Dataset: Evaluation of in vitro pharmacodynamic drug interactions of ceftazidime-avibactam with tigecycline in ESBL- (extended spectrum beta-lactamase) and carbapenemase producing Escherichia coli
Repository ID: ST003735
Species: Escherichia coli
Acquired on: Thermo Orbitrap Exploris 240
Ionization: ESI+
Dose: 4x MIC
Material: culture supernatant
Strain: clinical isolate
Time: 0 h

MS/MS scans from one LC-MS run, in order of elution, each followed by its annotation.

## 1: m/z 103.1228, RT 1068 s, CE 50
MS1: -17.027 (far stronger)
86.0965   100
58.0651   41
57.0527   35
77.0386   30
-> Likely formula C5H14N2 ([M+H]+, ion C5H15N2+).
Structure candidates for C5H14N2 [M+H]+, most likely first: Dimethylaminopropylamine, CN(C)CCCN, p=13%; Cadaverine, NCCCCCN, p=5%; N'-ethylpropane-1,3-diamine, CCNCCCN, p=4%; other, p=78%
Assigned peaks: 86.0965 = C5H12N+ (loss of NH3); 58.0651 = C3H8N+ (loss of C2H7N)

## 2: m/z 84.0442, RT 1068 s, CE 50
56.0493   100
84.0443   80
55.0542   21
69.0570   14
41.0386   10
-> The ion is C4H6NO+. Possibly formed in the source.
Assigned peaks: 84.0443 = C4H6NO+ precursor; 56.0493 = C3H6N+ (loss of CO); 41.0386 = C3H5+ (loss of HNCO)

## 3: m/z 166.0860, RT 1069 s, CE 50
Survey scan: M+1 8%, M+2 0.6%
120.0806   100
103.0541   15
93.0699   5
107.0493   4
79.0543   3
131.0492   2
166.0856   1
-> Neutral formula C9H11NO2 ([M+H]+); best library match Phenylalanine, SMILES NC(Cc1ccccc1)C(=O)O.
Assigned peaks: 166.0856 = C9H12NO2+ precursor; 131.0492 = C9H7O+ (loss of H2O + NH3); 120.0806 = C8H10N+ (loss of CH2O2); 107.0493 = C7H7O+ (loss of C2H5NO); 103.0541 = C8H7+ (loss of CH5NO2); 93.0699 = C7H9+ (loss of C2H3NO2); 79.0543 = C6H7+ (loss of C3H5NO2)

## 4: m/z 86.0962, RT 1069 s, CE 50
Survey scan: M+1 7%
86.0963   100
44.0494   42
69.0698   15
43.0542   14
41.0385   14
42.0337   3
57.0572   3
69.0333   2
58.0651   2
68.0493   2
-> The ion is C5H12N+. Possibly formed in the source.
Assigned peaks: 86.0963 = C5H12N+ precursor; 69.0698 = C5H9+ (loss of NH3); 58.0651 = C3H8N+ (loss of C2H4); 44.0494 = C2H6N+ (loss of C3H6); 43.0542 = C3H7+ (loss of C2H5N); 42.0337 = C2H4N+ (loss of C3H8); 41.0385 = C3H5+ (loss of C2H7N)

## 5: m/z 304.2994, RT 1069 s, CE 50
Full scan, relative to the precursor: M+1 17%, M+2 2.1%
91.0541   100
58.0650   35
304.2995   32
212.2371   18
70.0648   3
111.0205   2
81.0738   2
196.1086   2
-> The ion is C21H38N+.
Assigned peaks: 304.2995 = C21H38N+ precursor; 212.2371 = C14H30N+ (loss of C7H8); 91.0541 = C7H7+; 58.0650 = C3H8N+

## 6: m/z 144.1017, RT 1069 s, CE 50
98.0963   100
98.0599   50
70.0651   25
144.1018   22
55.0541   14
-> The ion is C7H14NO2+.
Assigned peaks: 144.1018 = C7H14NO2+ precursor; 98.0963 = C6H12N+ (loss of CH2O2); 98.0599 = C5H8NO+ (loss of C2H6O); 70.0651 = C4H8N+ (loss of C3H6O2); 55.0541 = C4H7+ (loss of C3H7NO2)

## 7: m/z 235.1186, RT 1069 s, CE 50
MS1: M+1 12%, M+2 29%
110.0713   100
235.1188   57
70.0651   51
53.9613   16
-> [M+H]+ of C11H14N4O2: Cyclo(his-pro), O=C1C(Cc2cnc[nH]2)N=C(O)C2CCCN12.
Structure candidates for C11H14N4O2 [M+H]+, most likely first: Cyclo(his-pro), O=C1C(Cc2cnc[nH]2)N=C(O)C2CCCN12, p=96%; other, p=4%
Assigned peaks: 235.1188 = C11H15N4O2+ precursor; 110.0713 = C5H8N3+ histidine immonium; 70.0651 = C4H8N+ pyrrolinium (proline/pyrrolidine immonium)

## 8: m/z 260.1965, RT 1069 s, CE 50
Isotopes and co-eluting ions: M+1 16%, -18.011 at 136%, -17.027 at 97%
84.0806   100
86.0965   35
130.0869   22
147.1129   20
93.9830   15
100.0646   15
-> Likely formula C12H25N3O3 ([M+H]+, ion C12H26N3O3+).
Assigned peaks: 147.1129 = C6H15N2O2+ (loss of C6H11NO); 130.0869 = C6H12NO2+ (loss of C6H14N2O); 86.0965 = C5H12N+ (loss of C7H14N2O3); 84.0806 = C5H10N+ (loss of C7H16N2O3)

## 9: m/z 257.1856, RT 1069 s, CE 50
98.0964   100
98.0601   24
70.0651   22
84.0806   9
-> The ion is C13H25N2O3+.
Assigned peaks: 98.0964 = C6H12N+ (loss of C7H13NO3); 98.0601 = C5H8NO+ (loss of C8H17NO2); 84.0806 = C5H10N+ (loss of C8H15NO3); 70.0651 = C4H8N+ (loss of C9H17NO3)

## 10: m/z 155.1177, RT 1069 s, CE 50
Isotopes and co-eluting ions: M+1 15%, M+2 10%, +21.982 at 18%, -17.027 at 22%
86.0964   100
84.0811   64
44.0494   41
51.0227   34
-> The ion is C8H15N2O+.
Assigned peaks: 86.0964 = C5H12N+ (loss of C3H3NO); 84.0811 = C5H10N+ (loss of C3H5NO); 51.0227 = C4H3+ (loss of C4H12N2O); 44.0494 = C2H6N+ (loss of C6H9NO)

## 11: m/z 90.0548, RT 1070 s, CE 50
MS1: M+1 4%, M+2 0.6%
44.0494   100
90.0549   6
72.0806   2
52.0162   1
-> The ion is C3H8NO2+.
Structure candidates for C3H7NO2 [M+H]+, most likely first: Alanine, CC(N)C(=O)O, p=34%; Sarcosine, CNCC(=O)O, p=3%; other, p=63%
Assigned peaks: 90.0549 = C3H8NO2+ precursor; 44.0494 = C2H6N+ (loss of CH2O2)

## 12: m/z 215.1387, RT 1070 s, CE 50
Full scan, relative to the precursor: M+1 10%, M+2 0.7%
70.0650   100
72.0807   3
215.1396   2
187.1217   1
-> Likely formula C10H18N2O3 ([M+H]+, ion C10H19N2O3+). Likely class: Carboxylic acids and derivatives.
Structure candidates for C10H18N2O3 [M+H]+, most likely first: H-Pro-Val-OH, CC(C)C(NC(=O)C1CCCN1)C(=O)O, p=41%; other, p=59%
Assigned peaks: 215.1396 = C10H19N2O3+ precursor; 70.0650 = C4H8N+ (loss of C6H11NO3)

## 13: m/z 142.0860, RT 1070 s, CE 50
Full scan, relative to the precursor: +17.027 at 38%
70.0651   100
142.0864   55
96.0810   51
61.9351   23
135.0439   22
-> The ion is C7H12NO2+.
Assigned peaks: 142.0864 = C7H12NO2+ precursor; 96.0810 = C6H10N+ (loss of CH2O2); 70.0651 = C4H8N+ (loss of C3H4O2)

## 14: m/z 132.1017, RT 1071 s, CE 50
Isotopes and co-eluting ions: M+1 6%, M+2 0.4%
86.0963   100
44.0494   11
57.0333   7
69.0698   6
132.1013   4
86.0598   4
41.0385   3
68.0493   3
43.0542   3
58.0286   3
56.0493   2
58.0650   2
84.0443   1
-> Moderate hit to Leucine, CC(C)CC(N)C(=O)O; C6H13NO2 as [M+H]+. The formula is firmer than the structure. Ambiguous: Norleucine (CCCCC(N)C(=O)O) fits too.
Assigned peaks: 132.1013 = C6H14NO2+ precursor; 86.0963 = C5H12N+ (loss of CH2O2); 69.0698 = C5H9+ (loss of CH5NO2); 44.0494 = C2H6N+ (loss of C4H8O2); 43.0542 = C3H7+ (loss of C3H7NO2); 41.0385 = C3H5+ (loss of C3H9NO2)

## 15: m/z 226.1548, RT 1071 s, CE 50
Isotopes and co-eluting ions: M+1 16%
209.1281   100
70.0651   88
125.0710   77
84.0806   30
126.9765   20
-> Likely formula C11H19N3O2 ([M+H]+, ion C11H20N3O2+). Likely class: Carboxylic acids and derivatives.
Structure candidates for C11H19N3O2 [M+H]+, most likely first: NCCCCC1NC(=O)C2CCCN2C1=O, p=30%; other, p=70%
Assigned peaks: 209.1281 = C11H17N2O2+ (loss of NH3); 125.0710 = C6H9N2O+ (loss of C5H11NO); 84.0806 = C5H10N+ (loss of C6H10N2O2); 70.0651 = C4H8N+ (loss of C7H12N2O2)

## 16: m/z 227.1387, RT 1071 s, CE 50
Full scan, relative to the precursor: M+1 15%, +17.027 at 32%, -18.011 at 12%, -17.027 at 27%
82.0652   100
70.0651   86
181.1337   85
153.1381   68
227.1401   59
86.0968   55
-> Likely formula C11H18N2O3 ([M+H]+, ion C11H19N2O3+).
Assigned peaks: 227.1401 = C11H19N2O3+ precursor; 181.1337 = C10H17N2O+ (loss of CH2O2); 153.1381 = C9H17N2+ (loss of C2H2O3); 86.0968 = C5H12N+ (loss of C6H7NO3); 82.0652 = C5H8N+ (loss of C6H11NO3); 70.0651 = C4H8N+ (loss of C7H11NO3)

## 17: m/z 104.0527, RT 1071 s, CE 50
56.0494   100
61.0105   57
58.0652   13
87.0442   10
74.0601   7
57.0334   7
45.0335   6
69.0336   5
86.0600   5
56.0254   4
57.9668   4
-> The ion is C4H10NS+. Possibly formed in the source.
Assigned peaks: 61.0105 = C2H5S+ (loss of C2H5N); 58.0652 = C3H8N+ (loss of CH2S); 56.0494 = C3H6N+ (loss of CH4S)

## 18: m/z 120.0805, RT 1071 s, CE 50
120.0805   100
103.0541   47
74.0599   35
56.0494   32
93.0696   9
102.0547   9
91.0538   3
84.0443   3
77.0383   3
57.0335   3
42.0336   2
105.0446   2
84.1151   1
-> The ion is C8H10N+. Possibly formed in the source.
Assigned peaks: 120.0805 = C8H10N+ precursor; 103.0541 = C8H7+ (loss of NH3); 93.0696 = C7H9+ (loss of HCN); 91.0538 = C7H7+ (loss of CH3N); 77.0383 = C6H5+ (loss of C2H5N); 56.0494 = C3H6N+ (loss of C5H4); 42.0336 = C2H4N+ (loss of C6H6)
